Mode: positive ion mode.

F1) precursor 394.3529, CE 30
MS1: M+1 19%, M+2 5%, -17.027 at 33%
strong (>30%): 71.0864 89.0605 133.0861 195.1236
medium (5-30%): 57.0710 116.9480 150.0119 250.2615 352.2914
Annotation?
C21H48NO5+; most likely C21H44O5 as [M+NH4]+. No structure assigned. Elutes at 1.6 min.
Annotated peaks: m/z 57.0710 C4H9+ | m/z 71.0864 C5H11+ | m/z 195.1236 C8H19O5+
Chance of each structure for C21H44O5 [M+NH4]+: 2-[2-[2-(2-tridecoxyethoxy)ethoxy]ethoxy]ethanol, CCCCCCCCCCCCCOCCOCCOCCOCCO 48% | none of these 52%

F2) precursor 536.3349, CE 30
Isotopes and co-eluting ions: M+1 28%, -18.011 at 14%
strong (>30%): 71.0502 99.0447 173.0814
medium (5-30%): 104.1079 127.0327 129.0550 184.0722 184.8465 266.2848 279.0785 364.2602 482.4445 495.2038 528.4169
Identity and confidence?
The ion is C26H51NO8P+. Class: Glycerophospholipids. Elutes at 1.6 min.
Annotated peaks: m/z 71.0502 C4H7O+ | m/z 99.0447 C5H7O2+ | m/z 104.1079 C5H14NO+ | m/z 129.0550 C6H9O3+ | m/z 173.0814 C8H13O4+ | m/z 266.2848 C18H36N+

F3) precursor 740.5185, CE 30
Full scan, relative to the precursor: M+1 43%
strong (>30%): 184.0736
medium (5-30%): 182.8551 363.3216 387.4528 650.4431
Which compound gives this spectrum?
The ion is best explained as C41H75NO8P+. Elutes at 1.6 min.
Annotated peaks: m/z 184.0736 C5H15NO4P+

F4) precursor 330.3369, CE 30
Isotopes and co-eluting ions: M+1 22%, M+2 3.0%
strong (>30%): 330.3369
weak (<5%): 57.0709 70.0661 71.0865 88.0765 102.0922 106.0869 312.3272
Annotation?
The ion is C20H44NO2+. Elutes at 1.6 min.
Annotated peaks: m/z 57.0709 C4H9+ | m/z 71.0865 C5H11+ | m/z 312.3272 C20H42NO+ (loss of H2O) | m/z 330.3369 precursor

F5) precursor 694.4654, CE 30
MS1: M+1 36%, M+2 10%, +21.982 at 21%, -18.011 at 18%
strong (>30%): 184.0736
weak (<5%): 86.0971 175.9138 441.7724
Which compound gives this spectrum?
The ion is C35H69NO10P+. Class: Glycerophospholipids. Elutes at 1.6 min.
Annotated peaks: m/z 184.0736 C5H15NO4P+

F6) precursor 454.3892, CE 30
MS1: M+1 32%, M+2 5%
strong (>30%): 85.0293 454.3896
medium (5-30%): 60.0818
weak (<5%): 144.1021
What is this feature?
The ion is C27H52NO4+. Class: Fatty Acyls. Elutes at 1.7 min.
Annotated peaks: m/z 60.0818 C3H10N+ | m/z 85.0293 C4H5O2+ | m/z 454.3896 precursor

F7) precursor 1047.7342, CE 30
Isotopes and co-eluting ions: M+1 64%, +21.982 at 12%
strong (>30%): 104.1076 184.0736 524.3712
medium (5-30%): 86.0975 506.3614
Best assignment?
The ion is C52H109N2O14P2+. Elutes at 1.8 min.
Annotated peaks: m/z 86.0975 C5H12N+ | m/z 104.1076 C5H14NO+ | m/z 184.0736 C5H15NO4P+

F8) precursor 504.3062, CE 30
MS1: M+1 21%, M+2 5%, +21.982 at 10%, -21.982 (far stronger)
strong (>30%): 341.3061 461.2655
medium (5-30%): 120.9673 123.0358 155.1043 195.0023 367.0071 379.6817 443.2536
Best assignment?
[M+Na]+ of LPE 18:0, C23H48NO7P; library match, given at the level the spectrum supports. Belongs to lysophosphatidylethanolamine. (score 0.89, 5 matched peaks). Elutes at 1.8 min.
Annotated peaks: m/z 341.3061 C21H41O3+ | m/z 461.2655 C21H43NaO7P+ (loss of C2H5N)

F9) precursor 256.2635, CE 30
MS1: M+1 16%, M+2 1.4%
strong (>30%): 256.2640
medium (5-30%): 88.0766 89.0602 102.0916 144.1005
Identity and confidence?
The ion is C16H34NO+. Elutes at 1.8 min.
Annotated peaks: m/z 88.0766 C4H10NO+ | m/z 102.0916 C5H12NO+ | m/z 256.2640 precursor
Chance of each structure for C16H33NO [M+H]+: Palmitamide, CCCCCCCCCCCCCCCC(N)=O 33% | 4-Dodecylmorpholine, CCCCCCCCCCCCN1CCOCC1 5% | N-(12-methyltridecyl)acetamide, CC(=O)NCCCCCCCCCCCC(C)C 5% | none of these 57%

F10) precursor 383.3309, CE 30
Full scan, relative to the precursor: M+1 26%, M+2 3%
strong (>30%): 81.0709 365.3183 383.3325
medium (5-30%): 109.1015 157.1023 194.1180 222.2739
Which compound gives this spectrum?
The ion is C27H43O+. Class: Steroids and steroid derivatives. Elutes at 1.8 min.
Annotated peaks: m/z 81.0709 C6H9+ | m/z 109.1015 C8H13+ | m/z 157.1023 C12H13+ | m/z 383.3325 precursor
Chance of each structure: 7-Oxocholesterol, CC(C)CCCC(C)C1CCC2C3C(=O)C=C4CC(O)CCC4(C)C3CCC12C as [M+H-H2O]+ 30% | alfacalcidol, C=C1C(=CC=C2CCCC3(C)C2CCC3C(C)CCCC(C)C)CC(O)CC1O as [M+H-H2O]+ 7% | CC(C)CCCC(C)C1CCC2C3=CC=C4CC(O)CCC4(C)C3=CCC21C as [M+H]+ 6% | none of these 57%

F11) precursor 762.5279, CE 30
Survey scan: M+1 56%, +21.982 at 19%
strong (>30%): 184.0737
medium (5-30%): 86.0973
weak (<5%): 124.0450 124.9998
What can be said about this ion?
C40H77NO10P+; most likely C40H76NO10P as [M+H]+. No structure assigned. Class: Glycerophospholipids. Elutes at 1.9 min.
Annotated peaks: m/z 86.0973 C5H12N+ | m/z 184.0737 C5H15NO4P+

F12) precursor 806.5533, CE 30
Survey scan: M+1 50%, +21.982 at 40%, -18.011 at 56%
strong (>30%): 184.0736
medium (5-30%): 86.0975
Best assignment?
The ion is C42H81NO11P+. Class: Glycerophospholipids. Elutes at 1.9 min.
Annotated peaks: m/z 86.0975 C5H12N+ | m/z 184.0736 C5H15NO4P+

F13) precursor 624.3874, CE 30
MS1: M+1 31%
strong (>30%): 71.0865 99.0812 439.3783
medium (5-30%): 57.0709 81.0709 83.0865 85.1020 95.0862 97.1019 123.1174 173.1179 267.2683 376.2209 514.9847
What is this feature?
PS 24:0, C30H58NO10P, [M+H]+; phosphatidylserine by its class-specific fragments. Elutes at 1.9 min.
Annotated peaks: m/z 57.0709 C4H9+ | m/z 71.0865 C5H11+ | m/z 81.0709 C6H9+ | m/z 83.0865 C6H11+ | m/z 85.1020 C6H13+ | m/z 95.0862 C7H11+ | m/z 97.1019 C7H13+ | m/z 99.0812 C6H11O+ | m/z 123.1174 C9H15+ | m/z 173.1179 C9H17O3+

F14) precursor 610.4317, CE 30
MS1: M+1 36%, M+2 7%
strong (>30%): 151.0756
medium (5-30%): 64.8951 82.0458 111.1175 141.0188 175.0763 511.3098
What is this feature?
C34H60NO8+; most likely C34H56O8 as [M+NH4]+. No structure assigned. Elutes at 1.9 min.
Annotated peaks: m/z 111.1175 C8H15+ | m/z 141.0188 C6H5O4+ | m/z 151.0756 C9H11O2+ | m/z 175.0763 C11H11O2+
Chance of each structure for C34H56O8 [M+NH4]+: Cc1c(OC2OC(C(=O)O)C(O)C(O)C2O)cc2c(c1C)OC(C)(CCCC(C)CCCC(C)CCCC(C)C)CC2 (in silico) 18% | Cc1cc(OC2OC(C(=O)O)C(O)C(O)C2O)c(C)c2c1OC(C)(CCCC(C)CCCC(C)CCCC(C)C)CC2 (in silico) 3% | none of these 79%

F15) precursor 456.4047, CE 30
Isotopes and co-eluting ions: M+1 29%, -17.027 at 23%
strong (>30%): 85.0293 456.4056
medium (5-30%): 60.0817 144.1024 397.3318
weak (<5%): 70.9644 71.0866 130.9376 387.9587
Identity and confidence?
CAR 20:0, C27H53NO4, [M+H]+; acylcarnitine by its class-specific fragments. Elutes at 2.0 min.
Annotated peaks: m/z 60.0817 C3H10N+ | m/z 85.0293 C4H5O2+ | m/z 144.1024 C7H14NO2+ | m/z 456.4056 precursor

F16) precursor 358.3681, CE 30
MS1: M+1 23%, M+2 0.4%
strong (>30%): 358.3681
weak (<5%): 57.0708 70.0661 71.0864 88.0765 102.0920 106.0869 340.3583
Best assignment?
Ion C22H48NO2+; neutral C22H47NO2, RDBE 0; structure open. Elutes at 2.0 min.
Annotated peaks: m/z 57.0708 C4H9+ | m/z 70.0661 C4H8N+ | m/z 71.0864 C5H11+ | m/z 88.0765 C4H10NO+ | m/z 102.0920 C5H12NO+ | m/z 106.0869 C4H12NO2+ | m/z 340.3583 C22H46NO+ (loss of H2O) | m/z 358.3681 precursor

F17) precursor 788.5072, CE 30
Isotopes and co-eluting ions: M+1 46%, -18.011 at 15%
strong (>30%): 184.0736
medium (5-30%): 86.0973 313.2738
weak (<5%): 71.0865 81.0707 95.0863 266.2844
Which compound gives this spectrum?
No annotation. Elutes at 2.0 min.

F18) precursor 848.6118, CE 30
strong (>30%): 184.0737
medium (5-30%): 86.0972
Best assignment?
C49H87NO8P+; most likely C49H86NO8P as [M+H]+. No structure assigned. Class: Glycerophospholipids. Elutes at 2.0 min.
Annotated peaks: m/z 86.0972 C5H12N+ | m/z 184.0737 C5H15NO4P+

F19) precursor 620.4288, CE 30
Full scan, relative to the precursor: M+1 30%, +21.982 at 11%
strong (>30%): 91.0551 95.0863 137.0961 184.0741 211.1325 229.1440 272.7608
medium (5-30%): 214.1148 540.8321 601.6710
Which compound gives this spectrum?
[M+H]+ of PC 24:1, C32H62NO8P (rule-based lipid annotation). Elutes at 2.0 min.
Annotated peaks: m/z 91.0551 C7H7+ | m/z 95.0863 C7H11+ | m/z 137.0961 C9H13O+ | m/z 184.0741 C5H15NO4P+ | m/z 229.1440 C12H21O4+

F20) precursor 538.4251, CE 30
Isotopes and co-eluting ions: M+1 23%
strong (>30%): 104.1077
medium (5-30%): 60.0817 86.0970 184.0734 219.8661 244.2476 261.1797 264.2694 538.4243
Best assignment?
The ion is C28H61NO6P+. Elutes at 2.1 min.
Annotated peaks: m/z 60.0817 C3H10N+ | m/z 86.0970 C5H12N+ | m/z 104.1077 C5H14NO+ | m/z 264.2694 C18H34N+ | m/z 538.4243 precursor

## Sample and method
Source: Homo sapiens
Mass spectrometer: Thermo Q Exactive Orbitrap
Method: reversed-phase C18, positive mode
Material: whole blood
Clinical group: healthy control
Extract: methanol
Run details: disease state: Healthy control; sample source: Whole blood
Title: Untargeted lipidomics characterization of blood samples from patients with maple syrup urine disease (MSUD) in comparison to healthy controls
